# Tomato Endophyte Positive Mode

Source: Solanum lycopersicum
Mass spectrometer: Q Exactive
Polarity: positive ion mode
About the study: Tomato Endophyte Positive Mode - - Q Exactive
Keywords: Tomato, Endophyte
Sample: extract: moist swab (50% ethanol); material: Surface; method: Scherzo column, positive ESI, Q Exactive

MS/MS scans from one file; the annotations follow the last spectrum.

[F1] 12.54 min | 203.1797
79.0545:5 (C6H7+)
81.0702:23 (C6H9+)
83.0857:2
91.0544:11 (C7H7+)
93.0701:15 (C7H9+)
95.0857:45 (C7H11+)
105.0701:53 (C8H9+)
107.0857:22 (C8H11+)
109.1014:32 (C8H13+)
111.9687:2
117.0699:2
119.0858:35 (C9H11+)
121.1014:21 (C9H13+)
123.1170:13 (C9H15+)
131.0859:3
133.1015:37 (C10H13+)
135.1167:4 (C10H15+)
143.0859:2
145.1015:5 (C11H13+)
147.1171:68 (C11H15+)
158.1179:2
159.1175:2
160.1251:2
161.0967:2
161.1329:20 (C12H17+)
175.1120:1
175.1485:9 (C13H19+)
203.1799:100 (precursor)
[F2] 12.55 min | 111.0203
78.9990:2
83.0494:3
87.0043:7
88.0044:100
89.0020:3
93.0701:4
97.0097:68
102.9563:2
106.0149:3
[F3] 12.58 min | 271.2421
81.0702:27 (C6H9+)
83.0857:6 (C6H11+)
93.0701:15 (C7H9+)
95.0857:27 (C7H11+)
105.0701:14 (C8H9+)
107.0857:19 (C8H11+)
109.1014:23 (C8H13+)
119.0858:19 (C9H11+)
121.1015:19 (C9H13+)
123.1169:11 (C9H15+)
131.0856:8 (C10H11+)
133.1012:12 (C10H13+)
135.1170:11 (C10H15+)
145.1015:13 (C11H13+)
147.1170:19 (C11H15+)
149.1329:12 (C11H17+)
159.1173:16 (C12H15+)
161.1325:15 (C12H17+)
163.1484:12 (C12H19+)
173.1327:13 (C13H17+)
175.1486:13 (C13H19+)
187.1484:11 (C14H19+)
189.1642:7 (C14H21+)
201.1641:12 (C15H21+)
215.1800:18 (C16H23+)
226.1441:6
229.1962:6 (C17H25+)
271.2424:100 (precursor)
[F4] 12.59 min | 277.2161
71.0859:9 (C5H11+)
79.0546:46 (C6H7+)
81.0338:46 (C5H5O+)
81.0702:58 (C6H9+)
83.0494:15 (C5H7O+)
83.0858:11 (C6H11+)
91.0544:31 (C7H7+)
93.0701:61 (C7H9+)
95.0493:43 (C6H7O+)
95.0857:32 (C7H11+)
105.0701:31 (C8H9+)
107.0857:40 (C8H11+)
109.0649:10 (C7H9O+)
109.1013:20 (C8H13+)
119.0858:20 (C9H11+)
121.1015:24 (C9H13+)
133.1015:25 (C10H13+)
135.1171:18 (C10H15+)
137.0600:11 (C8H9O2+)
147.1170:22 (C11H15+)
149.1326:14 (C11H17+)
151.1121:40 (C10H15O+)
161.1328:17 (C12H17+)
165.1277:16 (C11H17O+)
179.1430:10 (C12H19O+)
231.2117:10 (C17H27+)
259.2064:11 (C18H27O+)
277.2163:100 (precursor)
[F5] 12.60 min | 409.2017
81.0702:4 (C6H9+)
93.0702:6 (C7H9+)
95.0858:4
105.0701:8 (C8H9+)
107.0857:8 (C8H11+)
109.1014:4
119.0858:10 (C9H11+)
121.1014:10 (C9H13+)
123.1171:10 (C9H15+)
133.1015:6 (C10H13+)
147.1171:4 (C11H15+)
161.1330:7 (C12H17+)
173.1331:5 (C13H17+)
257.0807:4
259.0603:7 (C14H11O5+)
261.0760:13 (C14H13O5+)
261.1123:6 (C15H17O4+)
273.0761:4 (C15H13O5+)
275.0916:100 (C15H15O5+)
289.1061:4
303.1219:5 (C17H19O5+)
335.1277:4
349.1438:4 (C22H21O4+)
353.1394:5 (C21H21O5+)
373.1802:6 (C25H25O3+)
391.1913:13 (C25H27O4+)
394.1778:5
409.2012:37 (precursor)
[F6] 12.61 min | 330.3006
71.0860:16 (C5H11+)
83.0858:1
85.1014:12 (C6H13+)
88.0395:3 (C3H6NO2+)
106.0502:2 (C3H8NO3+)
240.2687:1
242.2847:39 (C16H36N+)
312.2897:14 (C19H38NO2+)
330.3008:100 (precursor)
[F7] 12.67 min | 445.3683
71.0859:20 (C5H11+)
79.0546:10 (C6H7+)
81.0702:48 (C6H9+)
83.0858:41 (C6H11+)
85.1014:12 (C6H13+)
93.0701:27 (C7H9+)
95.0857:46 (C7H11+)
97.1014:30 (C7H13+)
107.0857:29 (C8H11+)
109.1014:24 (C8H13+)
111.0807:11 (C7H11O+)
111.1170:17 (C8H15+)
121.1014:21 (C9H13+)
123.0806:9 (C8H11O+)
123.1170:12 (C9H15+)
135.1169:15 (C10H15+)
137.0600:8 (C8H9O2+)
137.1325:7 (C10H17+)
139.0756:100 (C8H11O2+)
149.1328:15 (C11H17+)
151.0756:11 (C9H11O2+)
163.1485:15 (C12H19+)
165.0550:15 (C9H9O3+)
165.0913:29 (C10H13O2+)
193.0862:14 (C11H13O3+)
289.2895:17 (C21H37+)
307.2995:22 (C21H39O+)
445.3727:32 (precursor)
[F8] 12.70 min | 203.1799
79.0546:4 (C6H7+)
81.0702:22 (C6H9+)
83.0857:3
91.0544:9 (C7H7+)
93.0700:10 (C7H9+)
95.0857:39 (C7H11+)
105.0701:55 (C8H9+)
107.0857:19 (C8H11+)
109.1014:30 (C8H13+)
111.9684:2
117.0702:2
119.0858:36 (C9H11+)
121.1014:17 (C9H13+)
123.1171:7 (C9H15+)
131.0853:2
133.1014:33 (C10H13+)
135.1170:4 (C10H15+)
145.1013:4 (C11H13+)
147.1171:75 (C11H15+)
159.1175:2
160.1250:2
161.1328:23 (C12H17+)
175.1486:12 (C13H19+)
203.1798:100 (precursor)

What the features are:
F1 (203.1797): The ion is C15H23+.
F2 (111.0203): Unknown.
F3 (271.2421): The ion is C20H31+.
F4 (277.2161): The ion is C18H29O2+.
F5 (409.2017): The ion is C25H29O5+.
F6 (330.3006): The ion is C19H40NO3+.
F7 (445.3683): The ion is C29H49O3+.
F8 (203.1799): The ion is C15H23+.
